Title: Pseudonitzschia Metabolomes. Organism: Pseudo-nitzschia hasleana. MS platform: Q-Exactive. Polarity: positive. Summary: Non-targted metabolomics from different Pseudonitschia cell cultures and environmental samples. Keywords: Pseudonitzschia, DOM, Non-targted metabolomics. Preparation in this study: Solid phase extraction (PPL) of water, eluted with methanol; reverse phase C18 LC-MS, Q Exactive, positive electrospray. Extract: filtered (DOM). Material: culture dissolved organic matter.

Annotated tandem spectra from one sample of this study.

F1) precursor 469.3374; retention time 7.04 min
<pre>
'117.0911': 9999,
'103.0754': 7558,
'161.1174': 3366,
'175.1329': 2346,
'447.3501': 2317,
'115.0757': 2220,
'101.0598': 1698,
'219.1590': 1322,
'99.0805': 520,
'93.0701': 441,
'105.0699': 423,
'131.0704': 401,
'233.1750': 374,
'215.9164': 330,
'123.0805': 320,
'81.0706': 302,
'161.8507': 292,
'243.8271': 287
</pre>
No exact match. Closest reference: PPG (7), CC(O)COC(C)COC(C)COC(C)COC(C)COC(C)COC(C)CO ([M+H]+ 425.3109), shifted by +44.0262 (+C2H4O). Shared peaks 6, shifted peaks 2. That gives C23H48O9 ([M+H]+). Treat the relationship as a lead only.
Peak assignments: 233.1750: C12H25O4+; 219.1590: C11H23O4+; 175.1329: C9H19O3+; 161.1174: C8H17O3+; 123.0805: C8H11O+; 117.0911: C6H13O2+; 115.0757: C6H11O2+; 103.0754: C5H11O2+; 101.0598: C5H9O2+; 99.0805: C6H11O+

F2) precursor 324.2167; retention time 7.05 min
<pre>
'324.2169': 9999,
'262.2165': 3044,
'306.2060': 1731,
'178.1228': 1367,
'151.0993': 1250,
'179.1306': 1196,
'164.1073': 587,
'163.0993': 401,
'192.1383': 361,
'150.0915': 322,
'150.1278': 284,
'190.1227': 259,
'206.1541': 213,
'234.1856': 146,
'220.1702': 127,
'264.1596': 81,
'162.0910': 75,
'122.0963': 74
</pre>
Ion C18H30NO4+, likely [M+H]+ of C18H29NO4; structure open. (p = 0.75).
Peak assignments: 324.2169: precursor; 306.2060: C18H28NO3+ loss of H2O; 262.2165: C17H28NO+ loss of CH2O3; 234.1856: C15H24NO+ loss of C3H6O3; 220.1702: C14H22NO+ loss of C4H8O3; 206.1541: C13H20NO+ loss of C5H10O3; 192.1383: C12H18NO+ loss of C6H12O3; 190.1227: C12H16NO+ loss of C6H14O3; 179.1306: C11H17NO+•; 178.1228: C11H16NO+ loss of C7H14O3; 164.1073: C10H14NO+ loss of C8H16O3; 163.0993: C10H13NO+•; 151.0993: C9H13NO+•; 150.1278: C10H16N+ loss of C8H14O4; 150.0915: C9H12NO+ loss of C9H18O3

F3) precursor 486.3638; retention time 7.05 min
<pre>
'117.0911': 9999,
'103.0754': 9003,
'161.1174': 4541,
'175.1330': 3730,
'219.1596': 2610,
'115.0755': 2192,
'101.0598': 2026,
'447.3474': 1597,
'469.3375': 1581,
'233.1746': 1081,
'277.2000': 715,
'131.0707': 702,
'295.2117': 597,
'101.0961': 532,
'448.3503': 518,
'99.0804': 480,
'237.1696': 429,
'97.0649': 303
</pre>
Ion C23H52NO9+, likely [M+NH4]+ of C23H48O9; structure open. (p = 0.99).
Peak assignments: 469.3375: C23H49O9+ loss of NH3; 295.2117: C14H31O6+ loss of C9H21NO3; 237.1696: C11H25O5+; 233.1746: C12H25O4+; 219.1596: C11H23O4+; 175.1330: C9H19O3+; 161.1174: C8H17O3+; 131.0707: C6H11O3+; 117.0911: C6H13O2+; 115.0755: C6H11O2+; 103.0754: C5H11O2+; 101.0961: C6H13O+; 101.0598: C5H9O2+; 99.0804: C6H11O+

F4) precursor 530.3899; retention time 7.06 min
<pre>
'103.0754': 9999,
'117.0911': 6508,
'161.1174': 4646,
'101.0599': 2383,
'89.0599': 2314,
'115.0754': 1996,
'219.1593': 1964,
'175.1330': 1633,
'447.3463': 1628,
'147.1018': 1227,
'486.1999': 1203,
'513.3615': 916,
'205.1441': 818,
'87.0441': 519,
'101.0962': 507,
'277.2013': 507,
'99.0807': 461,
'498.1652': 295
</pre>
Ion C25H56NO10+, likely [M+NH4]+ of C25H52O10; structure open. (p = 0.97).
Peak assignments: 277.2013: C14H29O5+; 219.1593: C11H23O4+; 205.1441: C10H21O4+; 175.1330: C9H19O3+; 161.1174: C8H17O3+; 147.1018: C7H15O3+; 117.0911: C6H13O2+; 115.0754: C6H11O2+; 103.0754: C5H11O2+; 101.0962: C6H13O+; 101.0599: C5H9O2+; 99.0807: C6H11O+; 89.0599: C4H9O2+; 87.0441: C4H7O2+

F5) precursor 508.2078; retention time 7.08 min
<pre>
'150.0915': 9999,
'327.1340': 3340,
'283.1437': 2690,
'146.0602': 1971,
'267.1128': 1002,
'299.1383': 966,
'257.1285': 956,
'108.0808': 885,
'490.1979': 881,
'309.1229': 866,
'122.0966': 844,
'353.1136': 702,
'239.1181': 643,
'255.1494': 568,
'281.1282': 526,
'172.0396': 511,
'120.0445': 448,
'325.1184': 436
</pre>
Ion C27H30N3O7+, likely [M+H]+ of C27H29N3O7; structure open. (p = 0.96).
Peak assignments: 490.1979: C27H28N3O6+ loss of H2O; 353.1136: C19H17N2O5+ loss of C8H13NO2; 327.1340: C18H19N2O4+ loss of C9H11NO3; 325.1184: C18H17N2O4+ loss of C9H13NO3; 309.1229: C18H17N2O3+ loss of C9H13NO4; 299.1383: C17H19N2O3+; 283.1437: C17H19N2O2+; 281.1282: C17H17N2O2+; 267.1128: C16H15N2O2+; 257.1285: C15H17N2O2+; 255.1494: C16H19N2O+; 239.1181: C15H15N2O+; 172.0396: C10H6NO2+; 150.0915: C9H12NO+; 146.0602: C9H8NO+; 122.0966: C8H12N+; 120.0445: C7H6NO+; 108.0808: C7H10N+

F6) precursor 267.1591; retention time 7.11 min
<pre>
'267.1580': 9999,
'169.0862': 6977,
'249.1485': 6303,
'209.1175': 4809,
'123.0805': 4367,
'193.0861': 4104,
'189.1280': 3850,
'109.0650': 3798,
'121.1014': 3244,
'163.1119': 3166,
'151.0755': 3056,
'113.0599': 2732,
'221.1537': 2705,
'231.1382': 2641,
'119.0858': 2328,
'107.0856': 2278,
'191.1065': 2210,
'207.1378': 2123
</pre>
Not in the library, but it fragments like parthenolide (C=C1C(=O)OC2C1CCC(C)=CCCC1(C)OC21) offset by +18.0106 = +H2O. 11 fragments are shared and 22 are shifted. Ion formula C15H23O4+. The formula is firmer than the structure.
Peak assignments: 267.1580: precursor; 249.1485: C15H21O3+ loss of H2O; 231.1382: C15H19O2+ loss of 2 H2O; 221.1537: C14H21O2+ loss of CH2O2; 209.1175: C12H17O3+ loss of C3H6O; 207.1378: C13H19O2+ loss of C2H4O2; 193.0861: C11H13O3+ loss of C4H10O; 191.1065: C12H15O2+ loss of C3H8O2; 189.1280: C13H17O+ loss of C2H6O3; 169.0862: C9H13O3+ loss of C6H10O; 163.1119: C11H15O+ loss of C4H8O3; 151.0755: C9H11O2+ loss of C6H12O2; 123.0805: C8H11O+ loss of C7H12O3; 121.1014: C9H13+ loss of C6H10O4; 119.0858: C9H11+ loss of C6H12O4; 109.0650: C7H9O+ loss of C8H14O3; 107.0856: C8H11+ loss of C7H12O4

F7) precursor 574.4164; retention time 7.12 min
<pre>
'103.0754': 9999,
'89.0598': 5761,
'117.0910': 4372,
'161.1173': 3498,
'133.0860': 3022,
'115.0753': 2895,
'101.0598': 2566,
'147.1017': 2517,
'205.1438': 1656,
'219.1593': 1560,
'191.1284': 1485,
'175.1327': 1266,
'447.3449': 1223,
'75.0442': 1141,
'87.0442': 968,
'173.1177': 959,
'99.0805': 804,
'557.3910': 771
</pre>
Ion C27H60NO11+, likely [M+NH4]+ of C27H56O11; structure open. (p = 0.97).
Peak assignments: 557.3910: C27H57O11+ loss of NH3; 219.1593: C11H23O4+; 205.1438: C10H21O4+; 191.1284: C9H19O4+; 175.1327: C9H19O3+; 173.1177: C9H17O3+; 161.1173: C8H17O3+; 147.1017: C7H15O3+; 133.0860: C6H13O3+; 117.0910: C6H13O2+; 115.0753: C6H11O2+; 103.0754: C5H11O2+; 101.0598: C5H9O2+; 99.0805: C6H11O+; 89.0598: C4H9O2+; 87.0442: C4H7O2+; 75.0442: C3H7O2+

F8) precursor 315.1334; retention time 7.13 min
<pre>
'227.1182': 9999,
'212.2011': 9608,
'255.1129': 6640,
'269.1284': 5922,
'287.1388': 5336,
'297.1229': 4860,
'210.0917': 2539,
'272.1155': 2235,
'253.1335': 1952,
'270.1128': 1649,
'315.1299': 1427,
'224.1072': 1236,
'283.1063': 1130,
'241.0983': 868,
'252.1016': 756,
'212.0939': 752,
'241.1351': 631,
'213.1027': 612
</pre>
Ion C17H19N2O4+, likely [M+H]+ of C17H18N2O4; structure open. (p = 0.93).
Chance of each structure for C17H18N2O4 [M+H]+: C=CC1=C(C)C(=O)NC1=Cc1[nH]c(C=O)c(CCC(=O)O)c1C, p=18%; C=CC1=C(C)C(=Cc2[nH]c(C=O)c(CCC(=O)O)c2C)NC1=O, p=9%; not listed, p=73%
Peak assignments: 297.1229: C17H17N2O3+ loss of H2O; 287.1388: C16H19N2O3+ loss of CO; 272.1155: C15H16N2O3+•; 270.1128: C16H16NO3+ loss of CH3NO; 269.1284: C16H17N2O2+ loss of CH2O2; 255.1129: C15H15N2O2+ loss of C2H4O2; 253.1335: C16H17N2O+ loss of CH2O3; 252.1016: C16H14NO2+ loss of CH5NO2; 241.0983: C14H13N2O2+ loss of C3H6O2; 227.1182: C14H15N2O+ loss of C3H4O3; 224.1072: C15H14NO+ loss of C2H5NO3; 213.1027: C13H13N2O+ loss of C4H6O3; 210.0917: C14H12NO+ loss of C3H7NO3

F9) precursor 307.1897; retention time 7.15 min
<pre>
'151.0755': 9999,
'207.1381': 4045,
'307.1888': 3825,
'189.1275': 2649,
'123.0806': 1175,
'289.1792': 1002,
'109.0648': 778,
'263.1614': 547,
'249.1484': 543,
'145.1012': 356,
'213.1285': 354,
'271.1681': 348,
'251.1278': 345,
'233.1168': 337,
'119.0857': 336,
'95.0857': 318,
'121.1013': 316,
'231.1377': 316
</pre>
Composition C18H27O4+; not identified further. (p = 1.00).
Peak assignments: 307.1888: precursor; 289.1792: C18H25O3+ loss of H2O; 249.1484: C15H21O3+ loss of C3H6O; 207.1381: C13H19O2+ loss of C5H8O2; 189.1275: C13H17O+ loss of C5H10O3; 151.0755: C9H11O2+ loss of C9H16O2; 123.0806: C8H11O+ loss of C10H16O3; 109.0648: C7H9O+ loss of C11H18O3

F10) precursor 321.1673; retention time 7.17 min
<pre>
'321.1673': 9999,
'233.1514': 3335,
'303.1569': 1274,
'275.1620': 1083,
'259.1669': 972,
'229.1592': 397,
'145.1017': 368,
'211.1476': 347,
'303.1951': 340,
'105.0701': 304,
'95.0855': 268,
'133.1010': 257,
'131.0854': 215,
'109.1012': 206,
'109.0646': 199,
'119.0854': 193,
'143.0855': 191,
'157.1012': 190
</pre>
Ion C16H26NaO5+, likely [M+Na]+ of C16H26O5; structure open. (p = 0.94).
Chance of each structure for C16H26O5 [M+Na]+: CC1CCC2(C)C(C)C(O)OC3OC4(C)CCC1C32OO4, p=13%; CC1CCC2C(C)C(O)OC3OC4(C)CCC1C32COO4, p=7%; CC1CCC2C(C)C(O)OC3OC4(C)CCCC1C32OO4, p=3%; not listed, p=77%
Peak assignments: 321.1673: precursor; 303.1569: C16H24NaO4+ loss of H2O; 275.1620: C15H24NaO3+ loss of CH2O2; 259.1669: C15H24NaO2+ loss of CH2O3; 233.1514: C13H22NaO2+ loss of C3H4O3; 229.1592: C16H21O+ loss of H5NaO4; 157.1012: C12H13+ loss of C4H13NaO5; 145.1017: C11H13+ loss of C5H13NaO5; 143.0855: C11H11+ loss of C5H15NaO5; 133.1010: C10H13+ loss of C6H13NaO5; 131.0854: C10H11+ loss of C6H15NaO5; 119.0854: C9H11+; 109.1012: C8H13+; 109.0646: C7H9O+; 105.0701: C8H9+; 95.0855: C7H11+

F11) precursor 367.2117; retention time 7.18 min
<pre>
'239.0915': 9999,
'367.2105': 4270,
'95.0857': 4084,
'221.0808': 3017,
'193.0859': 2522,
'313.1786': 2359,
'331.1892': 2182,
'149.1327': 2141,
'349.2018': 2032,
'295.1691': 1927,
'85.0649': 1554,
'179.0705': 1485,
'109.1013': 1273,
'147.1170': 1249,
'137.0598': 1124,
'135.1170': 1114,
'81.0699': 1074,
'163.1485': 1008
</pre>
Tentative composition C20H31O6+. (p = 0.82).
Peak assignments: 367.2105: precursor; 349.2018: C20H29O5+ loss of H2O; 295.1691: C20H23O2+ loss of H8O4; 239.0915: C12H15O5+ loss of C8H16O; 221.0808: C12H13O4+ loss of C8H18O2; 193.0859: C11H13O3+ loss of C9H18O3; 179.0705: C10H11O3+ loss of C10H20O3; 163.1485: C12H19+; 149.1327: C11H17+; 147.1170: C11H15+; 137.0598: C8H9O2+; 135.1170: C10H15+; 109.1013: C8H13+; 95.0857: C7H11+; 85.0649: C5H9O+; 81.0699: C6H9+

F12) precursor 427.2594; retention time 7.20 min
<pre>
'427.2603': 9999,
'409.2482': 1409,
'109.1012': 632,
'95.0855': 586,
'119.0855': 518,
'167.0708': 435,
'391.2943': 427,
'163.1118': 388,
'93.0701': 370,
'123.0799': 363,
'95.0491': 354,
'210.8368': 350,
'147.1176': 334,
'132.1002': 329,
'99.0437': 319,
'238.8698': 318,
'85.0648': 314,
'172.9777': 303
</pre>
Tentative composition C25H35N2O4+. (p = 0.87).
Chance of each structure for C25H34N2O4 [M+H]+: CCC(C)C(=O)NC1CC2(O)C3Cc4ccc(O)cc4C2(CCN3CC2CC2)CC1=O, p=12%; CC(C)(C)C(=O)NC1CC2(O)C3Cc4ccc(O)cc4C2(CCN3CC2CC2)CC1=O, p=10%; COc1ccc2c(c1)C13CCN(CC4CC4)C(C2)C1(O)CC(NC(=O)C(C)C)C(=O)C3, p=8%; CC(C)CC(=O)NC1CC2(O)C3Cc4ccc(O)cc4C2(CCN3CC2CC2)CC1=O, p=4%; not listed, p=66%
Peak assignments: 427.2603: precursor; 409.2482: C25H33N2O3+ loss of H2O; 167.0708: C9H11O3+; 163.1118: C11H15O+; 147.1176: C11H15+; 123.0799: C8H11O+; 119.0855: C9H11+; 109.1012: C8H13+; 99.0437: C5H7O2+; 95.0855: C7H11+; 95.0491: C6H7O+; 93.0701: C7H9+; 85.0648: C5H9O+

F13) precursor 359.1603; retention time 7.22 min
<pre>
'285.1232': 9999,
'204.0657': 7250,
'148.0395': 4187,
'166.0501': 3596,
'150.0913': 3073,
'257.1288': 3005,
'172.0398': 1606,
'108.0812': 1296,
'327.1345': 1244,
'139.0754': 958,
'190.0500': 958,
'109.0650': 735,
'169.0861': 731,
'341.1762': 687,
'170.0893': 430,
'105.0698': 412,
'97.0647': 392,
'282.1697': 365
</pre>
Ion C19H23N2O5+, likely [M+H]+ of C19H22N2O5; structure open. (p = 0.91).
Peak assignments: 327.1345: C18H19N2O4+ loss of CH4O; 285.1232: C16H17N2O3+ loss of C3H6O2; 257.1288: C15H17N2O2+ loss of C4H6O3; 204.0657: C11H10NO3+ loss of C8H13NO2; 190.0500: C10H8NO3+ loss of C9H15NO2; 172.0398: C10H6NO2+ loss of C9H17NO3; 169.0861: C9H13O3+ loss of C10H10N2O2; 166.0501: C8H8NO3+ loss of C11H15NO2; 150.0913: C9H12NO+; 148.0395: C8H6NO2+; 139.0754: C8H11O2+; 109.0650: C7H9O+; 108.0812: C7H10N+; 105.0698: C8H9+

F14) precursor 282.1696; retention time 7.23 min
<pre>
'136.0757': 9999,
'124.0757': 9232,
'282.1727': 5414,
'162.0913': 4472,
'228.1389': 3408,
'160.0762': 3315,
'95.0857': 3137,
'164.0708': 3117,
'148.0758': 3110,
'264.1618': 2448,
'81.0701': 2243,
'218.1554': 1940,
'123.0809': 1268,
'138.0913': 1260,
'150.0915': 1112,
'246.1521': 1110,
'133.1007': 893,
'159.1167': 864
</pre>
Unknown.

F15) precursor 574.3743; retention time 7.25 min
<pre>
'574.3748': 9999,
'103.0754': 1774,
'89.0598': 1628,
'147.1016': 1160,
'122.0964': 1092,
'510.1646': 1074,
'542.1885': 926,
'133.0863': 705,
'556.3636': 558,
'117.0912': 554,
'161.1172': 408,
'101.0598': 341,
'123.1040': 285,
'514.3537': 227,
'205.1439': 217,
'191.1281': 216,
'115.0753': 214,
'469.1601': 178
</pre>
Precursor ion composition C33H52NO7+; no structure assigned.
Peak assignments: 574.3748: precursor; 556.3636: C33H50NO6+ loss of H2O; 514.3537: C31H48NO5+ loss of C2H4O2; 205.1439: C10H21O4+; 191.1281: C9H19O4+; 161.1172: C8H17O3+; 147.1016: C7H15O3+; 122.0964: C8H12N+; 117.0912: C6H13O2+; 115.0753: C6H11O2+; 103.0754: C5H11O2+; 101.0598: C5H9O2+

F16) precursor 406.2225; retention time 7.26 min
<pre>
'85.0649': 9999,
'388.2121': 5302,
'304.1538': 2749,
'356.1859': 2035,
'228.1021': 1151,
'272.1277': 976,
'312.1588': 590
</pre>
Ion C22H32NO6+, likely [M+H]+ of C22H31NO6; structure open. (p = 0.78).
Peak assignments: 388.2121: C22H30NO5+ loss of H2O; 356.1859: C21H26NO4+ loss of CH6O2; 312.1588: C19H22NO3+ loss of C3H10O3; 304.1538: C17H22NO4+ loss of C5H10O2; 272.1277: C16H18NO3+ loss of C6H14O3; 228.1021: C14H14NO2+ loss of C8H18O4; 85.0649: C5H9O+

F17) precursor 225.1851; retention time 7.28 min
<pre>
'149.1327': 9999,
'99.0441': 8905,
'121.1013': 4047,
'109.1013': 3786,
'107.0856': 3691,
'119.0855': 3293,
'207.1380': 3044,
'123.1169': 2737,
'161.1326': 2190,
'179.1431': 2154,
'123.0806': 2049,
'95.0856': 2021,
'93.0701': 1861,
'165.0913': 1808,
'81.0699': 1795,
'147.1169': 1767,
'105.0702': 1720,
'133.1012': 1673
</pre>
Ion C14H25O2+, likely [M+H]+ of C14H24O2; structure open. (p = 0.79).
Chance of each structure for C14H24O2 [M+H]+: Allyl undecylenate, C=CCCCCCCCCC(=O)OCC=C, p=6%; 6-methyl-8-(2,3,3-trimethyloxiran-2-yl)oct-5-en-2-one, CC(=O)CCC=C(C)CCC1(C)OC1(C)C, p=6%; 3-methyl-2-(3-oxobutyl)-6-propan-2-ylcyclohexan-1-one, CC(=O)CCC1C(=O)C(C(C)C)CCC1C, p=3%; not listed, p=85%
Peak assignments: 179.1431: C12H19O+ loss of C2H6O; 161.1326: C12H17+ loss of C2H8O2; 149.1327: C11H17+ loss of C3H8O2; 147.1169: C11H15+ loss of C3H10O2; 123.1169: C9H15+ loss of C5H10O2; 123.0806: C8H11O+ loss of C6H14O; 121.1013: C9H13+ loss of C5H12O2; 119.0855: C9H11+ loss of C5H14O2; 109.1013: C8H13+ loss of C6H12O2; 107.0856: C8H11+ loss of C6H14O2; 105.0702: C8H9+ loss of C6H16O2; 99.0441: C5H7O2+ loss of C9H18; 95.0856: C7H11+ loss of C7H14O2; 93.0701: C7H9+ loss of C7H16O2; 81.0699: C6H9+ loss of C8H16O2

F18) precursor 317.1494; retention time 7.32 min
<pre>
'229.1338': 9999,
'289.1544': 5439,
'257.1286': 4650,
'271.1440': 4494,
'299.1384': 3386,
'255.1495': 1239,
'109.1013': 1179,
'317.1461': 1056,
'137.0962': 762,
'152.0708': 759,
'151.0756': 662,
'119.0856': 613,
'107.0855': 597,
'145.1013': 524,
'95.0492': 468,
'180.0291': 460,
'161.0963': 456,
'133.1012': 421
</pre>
Ion C17H21N2O4+, likely [M+H]+ of C17H20N2O4; structure open. (p = 0.83).
Chance of each structure for C17H20N2O4 [M+H]+: CCC1=C(C)C(=O)NC1=Cc1[nH]c(C=O)c(CCC(=O)O)c1C (in silico), p=11%; CCC1=C(C)C(=Cc2[nH]c(C=O)c(CCC(=O)O)c2C)NC1=O (in silico), p=5%; not listed, p=84%
Peak assignments: 317.1461: precursor; 299.1384: C17H19N2O3+ loss of H2O; 289.1544: C16H21N2O3+ loss of CO; 271.1440: C16H19N2O2+ loss of CH2O2; 257.1286: C15H17N2O2+ loss of C2H4O2; 255.1495: C16H19N2O+ loss of CH2O3; 229.1338: C14H17N2O+ loss of C3H4O3; 180.0291: C8H6NO4+ loss of C9H15N; 161.0963: C11H13O+ loss of C6H8N2O3; 152.0708: C8H10NO2+ loss of C9H11NO2; 151.0756: C9H11O2+ loss of C8H10N2O2; 145.1013: C11H13+ loss of C6H8N2O4; 137.0962: C9H13O+ loss of C8H8N2O3; 133.1012: C10H13+ loss of C7H8N2O4; 119.0856: C9H11+ loss of C8H10N2O4; 109.1013: C8H13+; 107.0855: C8H11+; 95.0492: C6H7O+

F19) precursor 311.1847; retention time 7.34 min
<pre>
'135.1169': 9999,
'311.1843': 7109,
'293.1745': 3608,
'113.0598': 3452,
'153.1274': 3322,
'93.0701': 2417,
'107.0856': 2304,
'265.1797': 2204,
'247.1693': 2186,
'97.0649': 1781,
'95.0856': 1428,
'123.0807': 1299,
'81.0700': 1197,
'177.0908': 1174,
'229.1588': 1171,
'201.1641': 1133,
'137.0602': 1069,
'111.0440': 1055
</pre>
Composition C17H27O5+; not identified further. (p = 0.98).
Peak assignments: 311.1843: precursor; 293.1745: C17H25O4+ loss of H2O; 265.1797: C16H25O3+ loss of CH2O2; 247.1693: C16H23O2+ loss of CH2O2 + H2O; 229.1588: C16H21O+ loss of CH6O4; 201.1641: C15H21+ loss of C2H6O5; 177.0908: C11H13O2+ loss of C6H14O3; 153.1274: C10H17O+ loss of C7H10O4; 137.0602: C8H9O2+ loss of C9H18O3; 135.1169: C10H15+ loss of C7H12O5; 123.0807: C8H11O+ loss of C9H16O4; 113.0598: C6H9O2+ loss of C11H18O3; 111.0440: C6H7O2+; 107.0856: C8H11+; 97.0649: C6H9O+; 95.0856: C7H11+; 93.0701: C7H9+; 81.0700: C6H9+

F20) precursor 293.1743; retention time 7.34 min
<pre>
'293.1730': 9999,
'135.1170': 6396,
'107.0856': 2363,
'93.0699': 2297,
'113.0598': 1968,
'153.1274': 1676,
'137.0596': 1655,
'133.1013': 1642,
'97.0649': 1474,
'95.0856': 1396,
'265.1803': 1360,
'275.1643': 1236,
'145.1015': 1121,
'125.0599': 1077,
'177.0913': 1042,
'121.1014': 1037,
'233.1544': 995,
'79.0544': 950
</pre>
Unassigned.

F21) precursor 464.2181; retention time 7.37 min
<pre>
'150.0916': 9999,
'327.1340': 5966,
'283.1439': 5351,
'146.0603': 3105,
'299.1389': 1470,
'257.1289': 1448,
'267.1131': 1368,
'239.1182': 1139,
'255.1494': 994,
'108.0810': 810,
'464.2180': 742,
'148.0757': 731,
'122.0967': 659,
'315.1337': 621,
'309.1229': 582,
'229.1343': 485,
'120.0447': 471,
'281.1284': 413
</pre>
Composition C26H30N3O5+; not identified further. (p = 0.98).
Peak assignments: 464.2180: precursor; 327.1340: C18H19N2O4+ loss of C8H11NO; 315.1337: C17H19N2O4+ loss of C9H11NO; 309.1229: C18H17N2O3+ loss of C8H13NO2; 299.1389: C17H19N2O3+ loss of C9H11NO2; 283.1439: C17H19N2O2+ loss of C9H11NO3; 281.1284: C17H17N2O2+ loss of C9H13NO3; 267.1131: C16H15N2O2+ loss of C10H15NO3; 257.1289: C15H17N2O2+; 255.1494: C16H19N2O+; 239.1182: C15H15N2O+; 229.1343: C14H17N2O+; 150.0916: C9H12NO+; 148.0757: C9H10NO+; 146.0603: C9H8NO+; 122.0967: C8H12N+; 120.0447: C7H6NO+; 108.0810: C7H10N+

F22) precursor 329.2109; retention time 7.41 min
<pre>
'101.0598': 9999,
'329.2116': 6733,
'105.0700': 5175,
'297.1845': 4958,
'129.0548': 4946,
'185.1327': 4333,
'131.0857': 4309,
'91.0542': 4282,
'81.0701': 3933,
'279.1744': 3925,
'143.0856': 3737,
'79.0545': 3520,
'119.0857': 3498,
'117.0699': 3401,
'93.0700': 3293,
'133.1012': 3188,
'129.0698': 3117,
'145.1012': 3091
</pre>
Composition C21H29O3+; not identified further. (p = 1.00).
Peak assignments: 329.2116: precursor; 297.1845: C20H25O2+ loss of CH4O; 279.1744: C20H23O+ loss of CH6O2; 185.1327: C14H17+ loss of C7H12O3; 145.1012: C11H13+ loss of C10H16O3; 143.0856: C11H11+ loss of C10H18O3; 133.1012: C10H13+ loss of C11H16O3; 131.0857: C10H11+ loss of C11H18O3; 129.0698: C10H9+; 129.0548: C6H9O3+; 119.0857: C9H11+; 117.0699: C9H9+; 105.0700: C8H9+; 101.0598: C5H9O2+; 93.0700: C7H9+; 91.0542: C7H7+; 81.0701: C6H9+; 79.0545: C6H7+

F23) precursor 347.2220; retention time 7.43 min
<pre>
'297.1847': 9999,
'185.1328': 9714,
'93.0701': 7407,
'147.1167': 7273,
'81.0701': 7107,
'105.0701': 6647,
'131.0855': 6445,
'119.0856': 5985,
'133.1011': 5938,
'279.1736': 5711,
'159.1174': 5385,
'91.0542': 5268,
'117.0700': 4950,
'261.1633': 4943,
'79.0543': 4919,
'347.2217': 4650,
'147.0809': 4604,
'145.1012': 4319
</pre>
Composition C21H31O4+; not identified further. (p = 1.00).
Peak assignments: 347.2217: precursor; 297.1847: C20H25O2+ loss of CH6O2; 279.1736: C20H23O+ loss of CH8O3; 261.1633: C20H21+ loss of CH10O4; 185.1328: C14H17+ loss of C7H14O4; 159.1174: C12H15+ loss of C9H16O4; 147.1167: C11H15+; 147.0809: C10H11O+; 145.1012: C11H13+; 133.1011: C10H13+; 131.0855: C10H11+; 119.0856: C9H11+; 117.0700: C9H9+; 105.0701: C8H9+; 93.0701: C7H9+; 91.0542: C7H7+; 81.0701: C6H9+; 79.0543: C6H7+

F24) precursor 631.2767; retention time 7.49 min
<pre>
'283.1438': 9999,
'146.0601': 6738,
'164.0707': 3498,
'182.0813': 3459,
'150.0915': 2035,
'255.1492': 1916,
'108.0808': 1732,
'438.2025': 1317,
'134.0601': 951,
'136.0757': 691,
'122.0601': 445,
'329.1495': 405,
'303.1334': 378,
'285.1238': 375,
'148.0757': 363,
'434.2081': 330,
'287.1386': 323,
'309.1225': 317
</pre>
Ion C34H39N4O8+, likely [M+H]+ of C34H38N4O8; structure open. (p = 0.99).
Chance of each structure for C34H38N4O8 [M+H]+: Brassica napus non-fluorescent chlorophyll catabolite 3, C=CC1=C(C)C(Cc2[nH]c(C3c4[nH]c(Cc5[nH]c(C=O)c(C)c5CCO)c(C)c4C(=O)C3C(=O)O)c(CCC(=O)O)c2C)NC1=O, p=13%; CCc1c(Cc2[nH]c3c(c2C)C(=O)C(C(=O)O)C3c2[nH]c(CC3NC(=O)C(C4CO4)=C3C)c(C)c2CCC(=O)O)[nH]c(C=O)c1C (in silico), p=11%; not listed, p=76%
Peak assignments: 438.2025: C24H28N3O5+ loss of C10H11NO3; 329.1495: C18H21N2O4+; 283.1438: C17H19N2O2+; 255.1492: C16H19N2O+; 182.0813: C9H12NO3+; 164.0707: C9H10NO2+; 150.0915: C9H12NO+; 146.0601: C9H8NO+; 136.0757: C8H10NO+; 134.0601: C8H8NO+; 122.0601: C7H8NO+; 108.0808: C7H10N+

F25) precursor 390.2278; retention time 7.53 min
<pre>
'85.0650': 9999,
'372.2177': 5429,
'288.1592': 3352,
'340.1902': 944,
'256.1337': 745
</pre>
Composition C22H32NO5+; not identified further. (p = 1.00).
Peak assignments: 372.2177: C22H30NO4+ loss of H2O; 340.1902: C21H26NO3+ loss of CH6O2; 288.1592: C17H22NO3+ loss of C5H10O2; 256.1337: C16H18NO2+ loss of C6H14O3; 85.0650: C5H9O+

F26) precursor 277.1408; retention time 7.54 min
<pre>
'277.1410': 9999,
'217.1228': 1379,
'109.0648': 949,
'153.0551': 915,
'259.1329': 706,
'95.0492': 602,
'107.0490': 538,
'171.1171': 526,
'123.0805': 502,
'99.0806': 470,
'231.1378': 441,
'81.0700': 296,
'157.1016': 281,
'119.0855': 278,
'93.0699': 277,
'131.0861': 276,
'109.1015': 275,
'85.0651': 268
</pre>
Composition C14H22NaO4+; not identified further. This ion alone may not settle the call. (p = 0.94).
Peak assignments: 277.1410: precursor; 217.1228: C14H17O2+ loss of H5NaO2; 171.1171: C13H15+ loss of CH7NaO4; 157.1016: C12H13+ loss of C2H9NaO4; 153.0551: C8H9O3+ loss of C6H13NaO; 131.0861: C10H11+ loss of C4H11NaO4; 123.0805: C8H11O+ loss of C6H11NaO3; 119.0855: C9H11+ loss of C5H11NaO4; 109.1015: C8H13+ loss of C6H9NaO4; 109.0648: C7H9O+ loss of C7H13NaO3; 107.0490: C7H7O+ loss of C7H15NaO3; 99.0806: C6H11O+ loss of C8H11NaO3; 95.0492: C6H7O+ loss of C8H15NaO3; 93.0699: C7H9+ loss of C7H13NaO4; 85.0651: C5H9O+ loss of C9H13NaO3; 81.0700: C6H9+ loss of C8H13NaO4

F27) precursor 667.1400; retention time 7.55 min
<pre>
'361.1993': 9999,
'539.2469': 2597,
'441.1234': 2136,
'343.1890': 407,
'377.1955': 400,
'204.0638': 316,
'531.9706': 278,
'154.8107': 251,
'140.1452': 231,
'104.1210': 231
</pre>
Unassigned.

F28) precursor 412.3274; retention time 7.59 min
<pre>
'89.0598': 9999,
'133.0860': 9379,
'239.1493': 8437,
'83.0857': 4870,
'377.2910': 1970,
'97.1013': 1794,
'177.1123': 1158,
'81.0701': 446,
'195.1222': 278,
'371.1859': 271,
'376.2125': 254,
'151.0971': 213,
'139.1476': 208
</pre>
Ion C20H46NO7+, likely [M+NH4]+ of C20H42O7; structure open. (p = 0.99).
Chance of each structure for C20H42O7 [M+NH4]+: OCCCCCCCCCCOCCOCCOCCOCCOCCO (in silico), p=9%; CCCCCCCCC(O)COCCOCCOCCOCCOCCO, p=7%; not listed, p=84%
Peak assignments: 377.2910: C20H41O6+ loss of H2O + NH3; 239.1493: C10H23O6+ loss of C10H23NO; 177.1123: C8H17O4+; 133.0860: C6H13O3+; 97.1013: C7H13+; 89.0598: C4H9O2+; 83.0857: C6H11+; 81.0701: C6H9+

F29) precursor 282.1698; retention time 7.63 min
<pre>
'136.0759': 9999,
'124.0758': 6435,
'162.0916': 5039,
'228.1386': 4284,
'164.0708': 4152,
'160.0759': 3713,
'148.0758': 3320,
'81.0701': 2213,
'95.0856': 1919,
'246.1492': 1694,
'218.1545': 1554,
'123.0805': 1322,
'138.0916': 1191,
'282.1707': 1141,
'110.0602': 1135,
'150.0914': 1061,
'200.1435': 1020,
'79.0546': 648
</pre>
Ion C15H24NO4+, likely [M+H]+ of C15H23NO4; structure open. (p = 0.94).
Peak assignments: 282.1707: precursor; 246.1492: C15H20NO2+ loss of 2 H2O; 228.1386: C15H18NO+ loss of 3 H2O; 218.1545: C14H20NO+ loss of CH2O2 + H2O; 200.1435: C14H18N+ loss of CH6O4; 164.0708: C9H10NO2+ loss of C6H14O2; 162.0916: C10H12NO+ loss of C5H12O3; 150.0914: C9H12NO+ loss of C6H12O3; 148.0758: C9H10NO+ loss of C6H14O3; 138.0916: C8H12NO+ loss of C7H12O3; 136.0759: C8H10NO+ loss of C7H14O3; 124.0758: C7H10NO+ loss of C8H14O3; 123.0805: C8H11O+ loss of C7H13NO3; 110.0602: C6H8NO+ loss of C9H16O3; 95.0856: C7H11+ loss of C8H13NO4; 81.0701: C6H9+; 79.0546: C6H7+
